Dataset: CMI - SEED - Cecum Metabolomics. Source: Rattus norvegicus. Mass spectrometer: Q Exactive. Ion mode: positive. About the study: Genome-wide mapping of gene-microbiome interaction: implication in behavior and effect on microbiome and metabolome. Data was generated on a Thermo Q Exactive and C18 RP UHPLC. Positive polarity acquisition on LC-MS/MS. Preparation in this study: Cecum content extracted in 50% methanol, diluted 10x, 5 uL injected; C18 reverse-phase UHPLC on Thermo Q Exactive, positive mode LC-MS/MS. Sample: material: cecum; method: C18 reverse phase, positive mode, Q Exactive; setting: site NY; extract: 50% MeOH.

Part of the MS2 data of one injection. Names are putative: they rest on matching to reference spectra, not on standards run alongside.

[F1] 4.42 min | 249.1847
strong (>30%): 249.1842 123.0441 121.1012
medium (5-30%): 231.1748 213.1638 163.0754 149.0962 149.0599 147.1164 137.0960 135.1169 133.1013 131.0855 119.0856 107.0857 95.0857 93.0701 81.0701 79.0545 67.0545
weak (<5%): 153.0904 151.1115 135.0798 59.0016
Ion formula C16H25O2+; adduct and structure open.
Assigned peaks: m/z 249.1842 C16H25O2+ (precursor); m/z 231.1748 C16H23O+; m/z 213.1638 C16H21+; m/z 163.0754 C10H11O2+; m/z 153.0904 C9H13O2+; m/z 151.1115 C10H15O+; m/z 149.0962 C10H13O+; m/z 149.0599 C9H9O2+; m/z 147.1164 C11H15+; m/z 137.0960 C9H13O+; m/z 135.1169 C10H15+; m/z 135.0798 C9H11O+; m/z 133.1013 C10H13+; m/z 131.0855 C10H11+; m/z 123.0441 C7H7O2+; m/z 121.1012 C9H13+; m/z 119.0856 C9H11+; m/z 107.0857 C8H11+; m/z 95.0857 C7H11+; m/z 93.0701 C7H9+; m/z 81.0701 C6H9+; m/z 79.0545 C6H7+; m/z 67.0545 C5H7+

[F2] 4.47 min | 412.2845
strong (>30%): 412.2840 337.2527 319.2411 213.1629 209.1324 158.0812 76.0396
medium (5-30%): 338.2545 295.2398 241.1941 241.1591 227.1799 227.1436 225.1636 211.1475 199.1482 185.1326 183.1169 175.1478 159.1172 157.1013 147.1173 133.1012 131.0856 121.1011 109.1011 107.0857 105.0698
Ion formula C26H38NO3+; adduct and structure open. Likely class: Steroids and steroid derivatives.
Assigned peaks: m/z 412.2840 C26H38NO3+ (precursor); m/z 337.2527 C24H33O+; m/z 319.2411 C24H31+; m/z 241.1941 C18H25+; m/z 241.1591 C17H21O+; m/z 227.1799 C17H23+; m/z 227.1436 C16H19O+; m/z 225.1636 C17H21+; m/z 213.1629 C16H21+; m/z 211.1475 C16H19+; m/z 209.1324 C16H17+; m/z 199.1482 C15H19+; m/z 185.1326 C14H17+; m/z 183.1169 C14H15+; m/z 175.1478 C13H19+; m/z 159.1172 C12H15+; m/z 158.0812 C7H12NO3+; m/z 157.1013 C12H13+; m/z 147.1173 C11H15+; m/z 133.1012 C10H13+; m/z 131.0856 C10H11+; m/z 121.1011 C9H13+; m/z 109.1011 C8H13+; m/z 107.0857 C8H11+; m/z 105.0698 C8H9+; m/z 76.0396 C2H6NO2+

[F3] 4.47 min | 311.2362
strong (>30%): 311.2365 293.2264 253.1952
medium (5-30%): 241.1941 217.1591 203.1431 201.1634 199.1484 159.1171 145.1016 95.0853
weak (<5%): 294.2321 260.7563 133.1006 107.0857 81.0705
Ion formula C22H31O+; adduct and structure open.
Assigned peaks: m/z 311.2365 C22H31O+ (precursor); m/z 293.2264 C22H29+; m/z 253.1952 C19H25+; m/z 241.1941 C18H25+; m/z 217.1591 C15H21O+; m/z 203.1431 C14H19O+; m/z 201.1634 C15H21+; m/z 199.1484 C15H19+; m/z 159.1171 C12H15+; m/z 145.1016 C11H13+; m/z 133.1006 C10H13+; m/z 107.0857 C8H11+; m/z 95.0853 C7H11+; m/z 81.0705 C6H9+

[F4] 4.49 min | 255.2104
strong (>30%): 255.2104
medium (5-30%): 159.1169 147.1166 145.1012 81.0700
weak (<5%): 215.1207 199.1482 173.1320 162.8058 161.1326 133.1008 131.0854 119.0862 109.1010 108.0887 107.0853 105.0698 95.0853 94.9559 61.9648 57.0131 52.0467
Ion formula C19H27+; adduct and structure open. Likely class: Steroids and steroid derivatives.
Assigned peaks: m/z 255.2104 C19H27+ (precursor); m/z 199.1482 C15H19+; m/z 173.1320 C13H17+; m/z 161.1326 C12H17+; m/z 159.1169 C12H15+; m/z 147.1166 C11H15+; m/z 145.1012 C11H13+; m/z 133.1008 C10H13+; m/z 131.0854 C10H11+; m/z 119.0862 C9H11+; m/z 109.1010 C8H13+; m/z 107.0853 C8H11+; m/z 105.0698 C8H9+; m/z 95.0853 C7H11+; m/z 81.0700 C6H9+
Chance of each structure for C19H30O2 [M+H-2H2O]+: CC12C=CCC1C1C(O)CC3CC(O)CCC3(C)C1CC2: 10%; something else: 90%

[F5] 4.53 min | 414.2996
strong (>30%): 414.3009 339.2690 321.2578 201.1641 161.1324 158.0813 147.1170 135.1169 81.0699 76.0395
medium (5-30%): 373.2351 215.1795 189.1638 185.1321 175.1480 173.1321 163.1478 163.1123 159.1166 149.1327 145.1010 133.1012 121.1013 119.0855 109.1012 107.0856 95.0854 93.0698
Neutral formula C26H43NO5 ([M+H-2H2O]+); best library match Glycoursodeoxycholic acid, SMILES CC(CCC(=O)NCC(=O)O)C1CCC2C3C(O)CC4CC(O)CCC4(C)C3CCC12C. Isomers are not excluded. Class: Lipids and lipid-like molecules > Steroids and steroid derivatives.
Assigned peaks: m/z 414.3009 C26H40NO3+ (precursor); m/z 339.2690 C24H35O+; m/z 321.2578 C24H33+; m/z 215.1795 C16H23+; m/z 201.1641 C15H21+; m/z 189.1638 C14H21+; m/z 185.1321 C14H17+; m/z 175.1480 C13H19+; m/z 173.1321 C13H17+; m/z 163.1478 C12H19+; m/z 163.1123 C11H15O+; m/z 161.1324 C12H17+; m/z 159.1166 C12H15+; m/z 158.0813 C7H12NO3+; m/z 149.1327 C11H17+; m/z 147.1170 C11H15+; m/z 145.1010 C11H13+; m/z 135.1169 C10H15+; m/z 133.1012 C10H13+; m/z 121.1013 C9H13+; m/z 119.0855 C9H11+; m/z 109.1012 C8H13+; m/z 107.0856 C8H11+; m/z 95.0854 C7H11+; m/z 93.0698 C7H9+; m/z 81.0699 C6H9+; m/z 76.0395 C2H6NO2+

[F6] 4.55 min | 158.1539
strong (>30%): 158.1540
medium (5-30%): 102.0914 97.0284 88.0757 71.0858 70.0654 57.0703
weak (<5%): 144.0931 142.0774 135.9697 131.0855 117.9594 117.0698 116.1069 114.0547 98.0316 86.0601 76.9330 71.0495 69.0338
C9H20NO+; most likely C9H19NO as [M+H]+. No structure assigned.
Assigned peaks: m/z 158.1540 C9H20NO+ (precursor); m/z 116.1069 C6H14NO+; m/z 102.0914 C5H12NO+; m/z 88.0757 C4H10NO+; m/z 86.0601 C4H8NO+; m/z 71.0858 C5H11+; m/z 71.0495 C4H7O+; m/z 70.0654 C4H8N+; m/z 69.0338 C4H5O+; m/z 57.0703 C4H9+

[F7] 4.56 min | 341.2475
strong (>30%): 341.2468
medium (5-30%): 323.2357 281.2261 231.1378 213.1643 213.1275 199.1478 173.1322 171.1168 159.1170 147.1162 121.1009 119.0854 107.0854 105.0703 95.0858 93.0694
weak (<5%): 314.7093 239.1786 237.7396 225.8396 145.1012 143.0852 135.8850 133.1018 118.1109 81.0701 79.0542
Ion formula C23H33O2+; adduct and structure open. Likely class: Steroids and steroid derivatives.
Assigned peaks: m/z 341.2468 C23H33O2+ (precursor); m/z 323.2357 C23H31O+; m/z 281.2261 C21H29+; m/z 239.1786 C18H23+; m/z 231.1378 C15H19O2+; m/z 213.1643 C16H21+; m/z 213.1275 C15H17O+; m/z 199.1478 C15H19+; m/z 173.1322 C13H17+; m/z 171.1168 C13H15+; m/z 159.1170 C12H15+; m/z 147.1162 C11H15+; m/z 145.1012 C11H13+; m/z 143.0852 C11H11+; m/z 133.1018 C10H13+; m/z 121.1009 C9H13+; m/z 119.0854 C9H11+; m/z 107.0854 C8H11+; m/z 105.0703 C8H9+; m/z 95.0858 C7H11+; m/z 93.0694 C7H9+; m/z 81.0701 C6H9+; m/z 79.0542 C6H7+

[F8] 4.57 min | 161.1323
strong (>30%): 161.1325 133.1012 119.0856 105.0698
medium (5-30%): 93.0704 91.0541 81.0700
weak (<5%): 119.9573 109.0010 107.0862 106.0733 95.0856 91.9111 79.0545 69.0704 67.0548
Ion formula C12H17+; adduct and structure open.
Assigned peaks: m/z 161.1325 C12H17+ (precursor); m/z 133.1012 C10H13+; m/z 119.0856 C9H11+; m/z 107.0862 C8H11+; m/z 105.0698 C8H9+; m/z 95.0856 C7H11+; m/z 93.0704 C7H9+; m/z 91.0541 C7H7+; m/z 81.0700 C6H9+; m/z 69.0704 C5H9+; m/z 67.0548 C5H7+

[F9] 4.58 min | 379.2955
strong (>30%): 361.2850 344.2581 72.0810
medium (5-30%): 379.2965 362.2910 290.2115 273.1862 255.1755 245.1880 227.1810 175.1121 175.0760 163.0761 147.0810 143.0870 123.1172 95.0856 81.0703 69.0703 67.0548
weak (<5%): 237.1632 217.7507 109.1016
C22H39N2O3+; most likely C22H38N2O3 as [M+H]+. No structure assigned.
Assigned peaks: m/z 379.2965 C22H39N2O3+ (precursor); m/z 361.2850 C22H37N2O2+; m/z 344.2581 C22H34NO2+; m/z 290.2115 C18H28NO2+; m/z 175.1121 C12H15O+; m/z 175.0760 C11H11O2+; m/z 163.0761 C10H11O2+; m/z 147.0810 C10H11O+; m/z 123.1172 C9H15+; m/z 109.1016 C8H13+; m/z 95.0856 C7H11+; m/z 81.0703 C6H9+; m/z 72.0810 C4H10N+; m/z 69.0703 C5H9+; m/z 67.0548 C5H7+

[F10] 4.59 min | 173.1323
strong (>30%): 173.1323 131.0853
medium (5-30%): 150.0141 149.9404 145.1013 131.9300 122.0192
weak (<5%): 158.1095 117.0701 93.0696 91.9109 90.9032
Ion formula C13H17+; adduct and structure open.
Assigned peaks: m/z 173.1323 C13H17+ (precursor); m/z 158.1095 C12H14+•; m/z 145.1013 C11H13+; m/z 131.0853 C10H11+; m/z 117.0701 C9H9+; m/z 93.0696 C7H9+
Chance of each structure: 1,4,4-trimethyl-2,3-dihydronaphthalen-1-ol, CC1(C)CCC(C)(O)c2ccccc21 as [M+H-H2O]+: 18%; 1,1,6-Trimethyl-1,2-dihydronaphthalene, Cc1ccc2c(c1)C=CCC2(C)C as [M+H]+: 6%; 2-(5,6,7,8-tetrahydronaphthalen-2-yl)propan-2-ol, CC(C)(O)c1ccc2c(c1)CCCC2 as [M+H-H2O]+: 5%; something else: 71%

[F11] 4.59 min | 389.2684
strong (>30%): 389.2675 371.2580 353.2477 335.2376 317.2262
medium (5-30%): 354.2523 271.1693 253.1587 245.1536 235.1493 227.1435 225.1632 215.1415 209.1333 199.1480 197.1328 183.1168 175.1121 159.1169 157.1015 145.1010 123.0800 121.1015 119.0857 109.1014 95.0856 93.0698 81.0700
Ion formula C24H37O4+; adduct and structure open. Likely class: Steroids and steroid derivatives.
Assigned peaks: m/z 389.2675 C24H37O4+ (precursor); m/z 371.2580 C24H35O3+; m/z 353.2477 C24H33O2+; m/z 335.2376 C24H31O+; m/z 317.2262 C24H29+; m/z 271.1693 C18H23O2+; m/z 245.1536 C16H21O2+; m/z 227.1435 C16H19O+; m/z 225.1632 C17H21+; m/z 209.1333 C16H17+; m/z 199.1480 C15H19+; m/z 197.1328 C15H17+; m/z 183.1168 C14H15+; m/z 175.1121 C12H15O+; m/z 159.1169 C12H15+; m/z 157.1015 C12H13+; m/z 145.1010 C11H13+; m/z 123.0800 C8H11O+; m/z 121.1015 C9H13+; m/z 119.0857 C9H11+; m/z 109.1014 C8H13+; m/z 95.0856 C7H11+; m/z 93.0698 C7H9+; m/z 81.0700 C6H9+

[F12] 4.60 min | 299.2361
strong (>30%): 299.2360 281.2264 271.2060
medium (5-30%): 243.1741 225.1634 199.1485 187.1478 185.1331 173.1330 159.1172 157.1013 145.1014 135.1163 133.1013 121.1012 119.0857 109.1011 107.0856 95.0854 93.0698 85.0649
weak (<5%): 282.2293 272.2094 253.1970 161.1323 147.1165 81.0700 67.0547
Ion formula C21H31O+; adduct and structure open. Likely class: Steroids and steroid derivatives.
Assigned peaks: m/z 299.2360 C21H31O+ (precursor); m/z 281.2264 C21H29+; m/z 271.2060 C19H27O+; m/z 243.1741 C17H23O+; m/z 225.1634 C17H21+; m/z 199.1485 C15H19+; m/z 187.1478 C14H19+; m/z 185.1331 C14H17+; m/z 173.1330 C13H17+; m/z 161.1323 C12H17+; m/z 159.1172 C12H15+; m/z 157.1013 C12H13+; m/z 147.1165 C11H15+; m/z 145.1014 C11H13+; m/z 135.1163 C10H15+; m/z 133.1013 C10H13+; m/z 121.1012 C9H13+; m/z 119.0857 C9H11+; m/z 109.1011 C8H13+; m/z 107.0856 C8H11+; m/z 95.0854 C7H11+; m/z 93.0698 C7H9+; m/z 85.0649 C5H9O+; m/z 81.0700 C6H9+; m/z 67.0547 C5H7+
